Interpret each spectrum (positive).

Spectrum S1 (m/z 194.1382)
45.0334 40 = C2H5O+ | 79.0214 4 | 88.9683 4 | 89.0595 31 = C4H9O2+ | 90.0627 7 | 90.9476 13 | 105.0450 9 | 106.9623 8 | 106.9800 5 | 107.0703 14 = C4H11O3+ | 108.9583 13 | 126.9683 9 | 127.9997 7 | 130.9625 9 | 132.9586 15 | 133.0859 23 = C6H13O3+ | 133.9469 5 | 134.0289 7 | 134.9044 10 | 135.9034 4 | 148.9718 37 | 150.9044 4 | 150.9687 18 | 151.9081 10 | 152.9062 7 | 153.9077 10 | 153.9785 13 | 154.9075 6 | 155.0269 13 | 166.9826 31 | 168.9790 13 | 171.9896 14 | 174.0148 4 | 177.1118 100 = C8H17O4+ | 178.1162 7 | 183.9487 8
Call: C8H20NO4+; most likely C8H16O4 as [M+NH4]+. No structure assigned. Estimated probability 0.94. Retention time: 416 s.
Structure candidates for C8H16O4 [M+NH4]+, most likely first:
- 12-Crown-4, C1COCCOCCOCCO1: 13%
- other: 87%

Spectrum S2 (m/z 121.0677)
44.9784 13 = CHS+ | 44.9926 4 | 46.9951 20 = CH3S+ | 47.0035 8 | 49.9826 4 | 53.0025 7 | 55.9347 5 | 57.0697 100 = C4H9+ | 58.0642 6 | 58.0719 7 | 62.9888 11 | 65.0056 20 = CH5OS+ | 80.0490 4 | 88.0237 6 | 90.9471 9 | 91.0543 4 | 92.9847 8 | 93.0704 9 | 94.0639 4 | 95.0092 11 | 95.0483 4 | 95.9976 7 | 96.9944 19 | 97.0069 7 | 99.0041 4 | 99.9490 7 | 102.9505 6 | 103.0543 5 | 105.0440 4 | 106.9634 5 | 107.0716 6 | 108.9576 21 | 113.9833 4 | 115.0039 4 | 116.0047 6 | 117.9601 10
Call: C5H13OS+; most likely C5H12OS as [M+H]+. No structure assigned. Estimated probability 0.91. Retention time: 498 s.

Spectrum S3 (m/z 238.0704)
90.9483 2 | 95.0497 3 | 96.0537 3 | 98.9753 4 | 105.0333 100 = C7H5O+ | 106.0370 9 | 107.0503 3 | 108.9584 2 | 119.0470 2 | 123.0446 4 | 133.0652 4 | 135.0454 2 | 147.0432 3 | 154.9078 6 | 155.9751 7 | 161.0599 2 | 163.0392 7 = C9H7O3+ | 173.9853 9 | 179.0708 3 | 192.0670 2 | 193.0858 16 | 196.9179 4 | 206.0554 8 | 211.0952 2 | 219.0668 6 | 221.0807 42 | 222.0840 4
Call: The ion is C11H12NO5+. Estimated probability 0.97. Retention time: 532 s.

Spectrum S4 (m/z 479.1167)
85.0262 3 | 91.0519 3 | 95.0873 2 | 97.0282 4 = C5H5O2+ | 103.0539 2 | 127.0370 4 | 130.9649 3 | 145.0490 7 = C6H9O4+ | 158.0807 3 | 163.0393 6 = C9H7O3+ | 169.0733 3 | 180.9820 3 | 183.0413 3 | 191.0321 2 | 191.0676 2 | 198.9728 3 | 199.0566 3 | 201.0535 4 | 229.0489 8 = C13H9O4+ | 230.0468 3 | 253.0512 6 | 261.0691 2 | 264.9396 3 | 271.0602 9 = C15H11O5+ | 281.0404 3 | 283.1239 2 | 288.1484 3 | 299.0543 100 = C16H11O6+ | 300.0577 17 | 317.0634 3 | 337.1788 2 | 347.1502 2 | 418.0650 3 | 442.1274 3 | 461.1063 21 = C22H21O11+ | 479.1146 8 = C22H23O12+ (precursor)
Call: The ion is C22H23O12+. Estimated probability 0.99. Retention time: 553 s.

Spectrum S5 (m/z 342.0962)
69.0325 8 | 81.0692 8 = C6H9+ | 82.0368 8 | 87.0436 6 = C4H7O2+ | 90.9468 14 | 91.0543 7 = C7H7+ | 104.0485 5 | 109.0667 5 | 119.0485 53 = C8H7O+ | 121.1006 5 | 133.0521 40 = C8H7NO+• | 134.0597 56 = C8H8NO+ | 135.0652 12 | 137.0943 5 | 146.9774 6 | 147.0438 100 = C9H7O2+ | 160.0385 30 = C9H6NO2+ | 161.0421 7 | 163.0409 10 | 165.9818 8 | 170.0758 7 | 178.0499 36 = C9H8NO3+ | 179.0522 6 | 180.0644 7 | 183.1375 7 | 196.0401 7 | 214.9905 6 | 223.9940 6 | 236.0970 6 | 279.0653 8 = C17H11O4+ | 280.0959 76 = C17H14NO3+ | 281.1005 27 | 312.1649 6 | 324.0839 11 | 325.0871 8 | 342.0925 14
Call: The ion is C18H16NO6+. Estimated probability 0.93. Retention time: 558 s.

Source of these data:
Source: Stereospermum acuminatissimum
Study design: Dereplication of iridoid-type compounds in an extract of Stereospermum acuminatissimum using GNPS molecular networking.
Data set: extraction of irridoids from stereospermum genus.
Tags: iridoids
Accession: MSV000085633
